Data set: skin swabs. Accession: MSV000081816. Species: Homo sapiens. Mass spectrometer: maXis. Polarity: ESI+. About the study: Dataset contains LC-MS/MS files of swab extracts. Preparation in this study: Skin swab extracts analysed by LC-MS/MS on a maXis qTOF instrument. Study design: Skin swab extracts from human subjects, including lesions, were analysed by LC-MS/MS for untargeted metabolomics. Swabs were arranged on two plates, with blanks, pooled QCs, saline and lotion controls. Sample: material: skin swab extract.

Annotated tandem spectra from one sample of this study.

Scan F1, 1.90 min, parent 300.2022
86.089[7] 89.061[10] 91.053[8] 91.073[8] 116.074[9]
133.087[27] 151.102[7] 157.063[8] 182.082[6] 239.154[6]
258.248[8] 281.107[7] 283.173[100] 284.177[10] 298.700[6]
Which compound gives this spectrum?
[M+NH4]+ of C12H26O7: Hexaethylene glycol, OCCOCCOCCOCCOCCOCCO. Likely class: Organooxygen compounds.
Ranked candidates for C12H26O7 [M+NH4]+: Hexaethylene glycol, OCCOCCOCCOCCOCCOCCO, p=0.91 | none of these, p=0.09
Assigned peaks: 283.173 = C12H27O7+ (NH3 lost) | 133.087 = C6H13O3+ (*CCOCCOCCO) | 91.073 = C4H11O2+ (*CCOCCO) | 91.053 = C7H7+ | 89.061 = C4H9O2+ (*CCOCCO)

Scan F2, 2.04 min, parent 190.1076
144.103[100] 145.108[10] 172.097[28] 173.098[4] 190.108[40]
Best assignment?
Ion formula C8H16NO4+; adduct and structure open. Likely class: Carboxylic acids and derivatives.
Assigned peaks: 190.108 = C8H16NO4+ (precursor) | 172.097 = C8H14NO3+ (H2O lost) | 144.103 = C7H14NO2+ (CH2O2 lost)

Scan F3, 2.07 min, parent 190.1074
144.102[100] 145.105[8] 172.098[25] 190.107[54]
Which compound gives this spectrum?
Ion formula C8H16NO4+; adduct and structure open. Likely class: Carboxylic acids and derivatives.
Assigned peaks: 190.107 = C8H16NO4+ (precursor) | 172.098 = C8H14NO3+ (H2O lost) | 144.102 = C7H14NO2+ (CH2O2 lost)

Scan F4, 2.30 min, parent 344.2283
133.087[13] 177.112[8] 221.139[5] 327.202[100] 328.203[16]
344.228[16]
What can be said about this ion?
[M+NH4]+ of C14H30O8: heptaethylene glycol, OCCOCCOCCOCCOCCOCCOCCO. Likely class: Organooxygen compounds.
Ranked candidates for C14H30O8 [M+NH4]+: heptaethylene glycol, OCCOCCOCCOCCOCCOCCOCCO, p=0.97 | none of these, p=0.03
Assigned peaks: 344.228 = C14H34NO8+ (precursor) | 327.202 = C14H31O8+ (NH3 lost) | 177.112 = C8H17O4+ (*CCOCCOCCOCCO) | 133.087 = C6H13O3+ (*CCOCCOCCO)

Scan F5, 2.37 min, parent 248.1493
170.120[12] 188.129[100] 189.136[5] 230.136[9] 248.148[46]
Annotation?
Likely formula C11H21NO5 ([M+H]+, ion C11H22NO5+).
Ranked candidates for C11H21NO5 [M+H]+: 3-[(2,4-dihydroxy-3,3-dimethylbutanoyl)amino]propyl acetate, CC(=O)OCCCNC(=O)C(O)C(C)(C)CO, p=0.16 | CC(=O)OCC(C)(C)C(O)C(=O)NCCCO (in silico), p=0.04 | none of these, p=0.80
Assigned peaks: 248.148 = C11H22NO5+ (precursor) | 230.136 = C11H20NO4+ (H2O lost) | 188.129 = C9H18NO3+ (C2H4O2 lost)

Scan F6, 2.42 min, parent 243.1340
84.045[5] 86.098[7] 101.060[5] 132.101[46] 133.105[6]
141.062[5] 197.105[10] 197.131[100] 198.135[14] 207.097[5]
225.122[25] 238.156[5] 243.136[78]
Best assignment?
Ion formula C11H19N2O4+; adduct and structure open. Likely class: Carboxylic acids and derivatives.
Assigned peaks: 243.136 = C11H19N2O4+ (precursor) | 225.122 = C11H17N2O3+ (H2O lost) | 197.131 = C10H17N2O2+ (CH2O2 lost) | 132.101 = C6H14NO2+ (C5H5NO2 lost) | 101.060 = C5H9O2+ (C6H10N2O2 lost) | 86.098 = C5H12N+ (C6H7NO4 lost) | 84.045 = C4H6NO+ (C7H13NO3 lost)

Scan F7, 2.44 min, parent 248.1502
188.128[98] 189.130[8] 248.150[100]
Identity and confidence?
Likely formula C11H21NO5 ([M+H]+, ion C11H22NO5+).
Ranked candidates for C11H21NO5 [M+H]+: 3-[(2,4-dihydroxy-3,3-dimethylbutanoyl)amino]propyl acetate, CC(=O)OCCCNC(=O)C(O)C(C)(C)CO, p=0.16 | CC(=O)OCC(C)(C)C(O)C(=O)NCCCO (in silico), p=0.04 | none of these, p=0.80
Assigned peaks: 248.150 = C11H22NO5+ (precursor) | 188.128 = C9H18NO3+ (C2H4O2 lost)

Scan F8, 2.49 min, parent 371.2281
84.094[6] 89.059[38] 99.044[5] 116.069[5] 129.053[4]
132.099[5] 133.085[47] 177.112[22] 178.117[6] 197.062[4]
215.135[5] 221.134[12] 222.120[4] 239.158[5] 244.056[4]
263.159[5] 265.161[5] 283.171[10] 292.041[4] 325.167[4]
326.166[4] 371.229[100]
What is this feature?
Ion formula C16H35O9+; adduct and structure open.
Assigned peaks: 371.229 = C16H35O9+ (precursor) | 177.112 = C8H17O4+ (C8H18O5 lost) | 133.085 = C6H13O3+ | 129.053 = C6H9O3+ | 99.044 = C5H7O2+ | 89.059 = C4H9O2+

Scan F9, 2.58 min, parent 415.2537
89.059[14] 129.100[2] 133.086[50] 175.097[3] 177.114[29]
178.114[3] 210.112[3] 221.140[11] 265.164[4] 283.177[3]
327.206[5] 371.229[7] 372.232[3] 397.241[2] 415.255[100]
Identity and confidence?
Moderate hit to Nonaethylene glycol, C(COCCOCCOCCOCCO)OCCOCCOCCOCCO; C18H38O10 as [M+H]+. The formula is firmer than the structure. Class: Organic oxygen compounds > Organooxygen compounds.
Assigned peaks: 415.255 = C18H39O10+ (precursor) | 397.241 = C18H37O9+ (H2O lost) | 371.229 = C16H35O9+ (C2H4O lost) | 283.177 = C12H27O7+ (C6H12O3 lost) | 265.164 = C12H25O6+ (C6H14O4 lost) | 221.140 = C10H21O5+ (C8H18O5 lost) | 177.114 = C8H17O4+ | 175.097 = C8H15O4+ | 133.086 = C6H13O3+ | 89.059 = C4H9O2+

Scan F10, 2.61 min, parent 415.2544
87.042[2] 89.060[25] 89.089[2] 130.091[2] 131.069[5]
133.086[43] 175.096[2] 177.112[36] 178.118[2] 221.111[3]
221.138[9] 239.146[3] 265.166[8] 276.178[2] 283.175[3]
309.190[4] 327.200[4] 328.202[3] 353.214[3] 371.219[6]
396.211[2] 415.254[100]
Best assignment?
C18H38O10, [M+H]+: Nonaethylene glycol or an isomer (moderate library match). OCCOCCOCCOCCOCCOCCOCCOCCOCCO. Class: Organic oxygen compounds > Organooxygen compounds.
Assigned peaks: 415.254 = C18H39O10+ (precursor) | 353.214 = C16H33O8+ (C2H6O2 lost) | 327.200 = C14H31O8+ (C4H8O2 lost) | 309.190 = C14H29O7+ (C4H10O3 lost) | 283.175 = C12H27O7+ (C6H12O3 lost) | 265.166 = C12H25O6+ (C6H14O4 lost) | 239.146 = C10H23O6+ (C8H16O4 lost) | 221.138 = C10H21O5+ (C8H18O5 lost) | 177.112 = C8H17O4+ | 175.096 = C8H15O4+ | 133.086 = C6H13O3+ | 131.069 = C6H11O3+ | 89.060 = C4H9O2+

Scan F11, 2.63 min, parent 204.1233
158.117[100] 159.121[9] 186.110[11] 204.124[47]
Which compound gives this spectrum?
Ion formula C9H18NO4+; adduct and structure open. Likely class: Carboxylic acids and derivatives.
Assigned peaks: 204.124 = C9H18NO4+ (precursor) | 186.110 = C9H16NO3+ (H2O lost) | 158.117 = C8H16NO2+ (CH2O2 lost)

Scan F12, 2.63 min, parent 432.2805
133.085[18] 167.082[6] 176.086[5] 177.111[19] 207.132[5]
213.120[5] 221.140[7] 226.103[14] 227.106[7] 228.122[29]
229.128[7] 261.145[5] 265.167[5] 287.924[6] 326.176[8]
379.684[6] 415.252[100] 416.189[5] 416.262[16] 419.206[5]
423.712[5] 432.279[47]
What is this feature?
Ion formula C18H42NO10+; adduct and structure open. This ion alone may not settle the call.
Assigned peaks: 432.279 = C18H42NO10+ (precursor) | 415.252 = C18H39O10+ (NH3 lost) | 228.122 = C11H18NO4+ | 227.106 = C15H15O2+ | 221.140 = C10H21O5+ | 177.111 = C8H17O4+ | 133.085 = C6H13O3+

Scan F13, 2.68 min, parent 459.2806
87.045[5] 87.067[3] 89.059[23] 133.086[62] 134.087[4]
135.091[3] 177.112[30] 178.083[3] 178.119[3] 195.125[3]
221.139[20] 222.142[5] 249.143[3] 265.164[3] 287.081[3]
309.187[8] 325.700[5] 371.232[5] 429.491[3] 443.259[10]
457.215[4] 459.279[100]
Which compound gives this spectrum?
C20H42O11, [M+H]+: decaethylene glycol or an isomer (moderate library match). O(CCO)CCOCCOCCOCCOCCOCCOCCOCCOCCO. (Organic oxygen compounds / Organooxygen compounds).
Assigned peaks: 459.279 = C20H43O11+ (precursor) | 309.187 = C14H29O7+ (C6H14O4 lost) | 265.164 = C12H25O6+ (C8H18O5 lost) | 221.139 = C10H21O5+ | 195.125 = C8H19O5+ | 177.112 = C8H17O4+ | 133.086 = C6H13O3+ | 89.059 = C4H9O2+ | 87.045 = C4H7O2+

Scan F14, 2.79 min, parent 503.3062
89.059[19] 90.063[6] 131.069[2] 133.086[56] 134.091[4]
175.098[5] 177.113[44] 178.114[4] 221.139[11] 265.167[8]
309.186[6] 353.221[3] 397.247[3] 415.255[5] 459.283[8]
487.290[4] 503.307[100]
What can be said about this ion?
[M+H]+ of C22H46O12. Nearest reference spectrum undecaethylene glycol, OCCOCCOCCOCCOCCOCCOCCOCCOCCOCCOCCO; the fit is partial, so an isomer is as likely. Class: Organic oxygen compounds > Organooxygen compounds.
Assigned peaks: 503.307 = C22H47O12+ (precursor) | 459.283 = C20H43O11+ (C2H4O lost) | 265.167 = C12H25O6+ | 221.139 = C10H21O5+ | 177.113 = C8H17O4+ | 175.098 = C8H15O4+ | 133.086 = C6H13O3+ | 131.069 = C6H11O3+ | 89.059 = C4H9O2+

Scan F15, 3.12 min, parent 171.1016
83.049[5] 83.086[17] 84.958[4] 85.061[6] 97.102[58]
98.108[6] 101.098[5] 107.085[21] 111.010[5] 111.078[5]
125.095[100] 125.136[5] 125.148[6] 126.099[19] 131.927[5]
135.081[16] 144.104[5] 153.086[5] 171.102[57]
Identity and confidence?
Ion formula C9H15O3+; adduct and structure open.
Ranked candidates for C9H14O3 [M+H]+: 3-butyl-3-methyloxolane-2,5-dione, CCCCC1(C)CC(=O)OC1=O, p=0.05 | 3,3,4,4-tetramethyloxane-2,6-dione, CC1(C)CC(=O)OC(=O)C1(C)C, p=0.05 | 3-methyl-3-propyloxane-2,6-dione, CCCC1(C)CCC(=O)OC1=O, p=0.03 | none of these, p=0.87
Assigned peaks: 171.102 = C9H15O3+ (precursor) | 135.081 = C9H11O+ (2 H2O lost) | 125.095 = C8H13O+ (CH2O2 lost) | 107.085 = C8H11+ (CH2O2 + H2O lost) | 97.102 = C7H13+ (C2H2O3 lost) | 83.086 = C6H11+ (C3H4O3 lost) | 83.049 = C5H7O+ (C4H8O2 lost)

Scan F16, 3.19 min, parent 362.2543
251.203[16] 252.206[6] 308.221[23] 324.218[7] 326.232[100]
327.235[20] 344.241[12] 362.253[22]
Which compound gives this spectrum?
Likely formula C18H35NO6 ([M+H]+, ion C18H36NO6+). Likely class: Carboxylic acids and derivatives.
Ranked candidates for C18H35NO6 [M+H]+: O=C(O)CNC(=O)CCCCCCCC(O)C(O)CCCCCCO (in silico), p=0.17 | none of these, p=0.83
Assigned peaks: 362.253 = C18H36NO6+ (precursor) | 344.241 = C18H34NO5+ (H2O lost) | 326.232 = C18H32NO4+ (2 H2O lost) | 308.221 = C18H30NO3+ (3 H2O lost) | 251.203 = C16H27O2+ (C2H9NO4 lost)

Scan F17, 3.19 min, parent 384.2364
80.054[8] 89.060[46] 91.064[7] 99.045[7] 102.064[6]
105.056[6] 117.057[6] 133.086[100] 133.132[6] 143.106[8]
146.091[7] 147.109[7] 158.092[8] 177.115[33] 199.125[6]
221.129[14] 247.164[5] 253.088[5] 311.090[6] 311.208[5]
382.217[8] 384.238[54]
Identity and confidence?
Likely formula C18H35NO6 ([M+Na]+, ion C18H35NNaO6+). Likely class: Carboxylic acids and derivatives. This ion alone may not settle the call.
Assigned peaks: 384.238 = C18H35NNaO6+ (precursor) | 247.164 = C14H24NaO2+ (C4H11NO4 lost) | 143.106 = C8H15O2+ | 133.086 = C6H13O3+ | 105.056 = C4H9O3+ | 99.045 = C5H7O2+ | 89.060 = C4H9O2+

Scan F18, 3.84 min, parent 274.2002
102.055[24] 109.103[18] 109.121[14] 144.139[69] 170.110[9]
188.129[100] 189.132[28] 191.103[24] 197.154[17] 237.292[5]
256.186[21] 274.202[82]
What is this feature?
Tentative composition C14H28NO4+.
Assigned peaks: 274.202 = C14H28NO4+ (precursor) | 197.154 = C12H21O2+ (C2H7NO2 lost) | 188.129 = C9H18NO3+ (C5H10O lost) | 144.139 = C8H18NO+ (C6H10O3 lost) | 109.103 = C8H13+ (C6H15NO4 lost) | 102.055 = C4H8NO2+ (C10H20O2 lost)

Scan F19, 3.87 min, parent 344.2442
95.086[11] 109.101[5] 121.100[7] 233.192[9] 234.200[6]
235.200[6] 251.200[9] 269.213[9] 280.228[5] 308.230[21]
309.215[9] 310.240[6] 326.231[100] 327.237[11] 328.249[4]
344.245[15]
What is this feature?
Tentative composition C18H34NO5+.
Assigned peaks: 344.245 = C18H34NO5+ (precursor) | 326.231 = C18H32NO4+ (H2O lost) | 280.228 = C17H30NO2+ (CH2O2 + H2O lost) | 269.213 = C16H29O3+ (C2H5NO2 lost) | 251.200 = C16H27O2+ (C2H7NO3 lost) | 233.192 = C16H25O+ (C2H9NO4 lost) | 121.100 = C9H13+ | 109.101 = C8H13+ | 95.086 = C7H11+

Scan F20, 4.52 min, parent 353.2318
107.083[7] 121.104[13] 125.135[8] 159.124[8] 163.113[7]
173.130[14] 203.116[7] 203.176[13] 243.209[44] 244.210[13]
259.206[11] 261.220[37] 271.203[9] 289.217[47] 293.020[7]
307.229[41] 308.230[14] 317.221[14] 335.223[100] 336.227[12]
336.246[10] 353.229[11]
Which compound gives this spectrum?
Likely formula C20H32O5 ([M+H]+, ion C20H33O5+).
Assigned peaks: 353.229 = C20H33O5+ (precursor) | 335.223 = C20H31O4+ (H2O lost) | 307.229 = C19H31O3+ (CH2O2 lost) | 289.217 = C19H29O2+ (CH2O2 + H2O lost) | 271.203 = C19H27O+ (CH6O4 lost) | 261.220 = C18H29O+ (C2H4O4 lost) | 259.206 = C18H27O+ (C2H6O4 lost) | 243.209 = C18H27+ (C2H6O5 lost) | 173.130 = C13H17+ (C7H16O5 lost) | 163.113 = C11H15O+ (C9H18O4 lost)
